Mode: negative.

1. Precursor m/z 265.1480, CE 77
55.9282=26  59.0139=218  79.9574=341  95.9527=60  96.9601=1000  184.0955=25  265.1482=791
Dodecyl sulfate, CCCCCCCCCCCCOS(=O)(=O)O or a close isomer (C12H26O4S, [M-H]-). Likely class: Organic sulfuric acids and derivatives. Confidence 0.90. It comes off at 81 s.
Peak assignments: 265.1482 = precursor | 96.9601 = HO4S- | 59.0139 = C2H3O2-
Candidates for C12H26O4S [M-H]-, with the chance of each: Dodecyl sulfate, CCCCCCCCCCCCOS(=O)(=O)O: 0.90 | not listed: 0.10

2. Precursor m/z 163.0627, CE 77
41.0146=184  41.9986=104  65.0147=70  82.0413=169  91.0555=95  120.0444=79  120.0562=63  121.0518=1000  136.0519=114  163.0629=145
C7H7N4O-; most likely C7H8N4O as [M-H]-. No structure assigned. Confidence 0.96. It comes off at 83 s.
Peak assignments: 163.0629 = precursor | 136.0519 = C6H6N3O- loss of HCN | 121.0518 = C5H5N4- loss of C2H2O | 120.0562 = C6H6N3- loss of HNCO | 82.0413 = C3H4N3- loss of C4H3NO | 65.0147 = C3HN2- loss of C4H6N2O | 41.9986 = CNO-
Candidates for C7H8N4O [M-H]-, with the chance of each: 2,5-dimethyl-1H-[1,2,4]triazolo[1,5-a]pyrimidin-7-one, Cc1cc(=O)n2[nH]c(C)nc2n1: 0.13 | 2-amino-5-methyl-6H-pyrazolo[1,5-a]pyrimidin-7-one, CC1=Nc2cc(N)nn2C(=O)C1: 0.03 | not listed: 0.84

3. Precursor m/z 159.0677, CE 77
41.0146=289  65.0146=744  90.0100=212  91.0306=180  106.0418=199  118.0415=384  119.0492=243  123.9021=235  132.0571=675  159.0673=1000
Composition C8H7N4-; not identified further. Confidence 1.00. It comes off at 85 s.
Peak assignments: 159.0673 = precursor | 132.0571 = C7H6N3- loss of HCN | 119.0492 = C6H5N3-• | 118.0415 = C6H4N3- loss of C2H3N | 106.0418 = C5H4N3- loss of C3H3N | 91.0306 = C5H3N2- loss of C3H4N2 | 90.0100 = C4N3- loss of C4H7N | 65.0146 = C3HN2- loss of C5H6N2

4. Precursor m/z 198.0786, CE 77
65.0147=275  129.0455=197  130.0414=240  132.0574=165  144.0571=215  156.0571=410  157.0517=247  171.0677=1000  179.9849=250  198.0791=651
Best ion formula, uncertain: C10H8N5-. Confidence 0.62. It comes off at 85 s.
Peak assignments: 198.0791 = precursor | 171.0677 = C9H7N4- loss of HCN | 157.0517 = C8H5N4- loss of C2H3N | 156.0571 = C9H6N3- loss of CH2N2 | 144.0571 = C8H6N3- loss of C2H2N2 | 132.0574 = C7H6N3- loss of C3H2N2 | 130.0414 = C7H4N3- loss of C3H4N2 | 129.0455 = C8H5N2- loss of C2H3N3 | 65.0147 = C3HN2-

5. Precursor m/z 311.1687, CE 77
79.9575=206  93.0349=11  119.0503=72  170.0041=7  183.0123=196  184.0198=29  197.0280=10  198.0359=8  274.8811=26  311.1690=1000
C17H27O3S-; most likely C17H28O3S as [M-H]-. No structure assigned. Confidence 1.00. It comes off at 82 s.
Peak assignments: 311.1690 = precursor | 197.0280 = C9H9O3S- | 184.0198 = C8H8O3S-• | 183.0123 = C8H7O3S- | 119.0503 = C8H7O- | 93.0349 = C6H5O-
Candidates for C17H28O3S [M-H]-, with the chance of each: 4-undecan-3-ylbenzenesulfonic acid, CCCCCCCCC(CC)c1ccc(S(=O)(=O)O)cc1: 0.14 | 4-undecan-2-ylbenzenesulfonic acid, CCCCCCCCCC(C)c1ccc(S(=O)(=O)O)cc1: 0.08 | not listed: 0.78

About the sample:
Organism or sample type: Escherichia coli
MS platform: Thermo Orbitrap Exploris 240
Sample: time: 2 h; dose: 4x MIC; strain: clinical isolate; material: bacterial cell pellet
Dataset: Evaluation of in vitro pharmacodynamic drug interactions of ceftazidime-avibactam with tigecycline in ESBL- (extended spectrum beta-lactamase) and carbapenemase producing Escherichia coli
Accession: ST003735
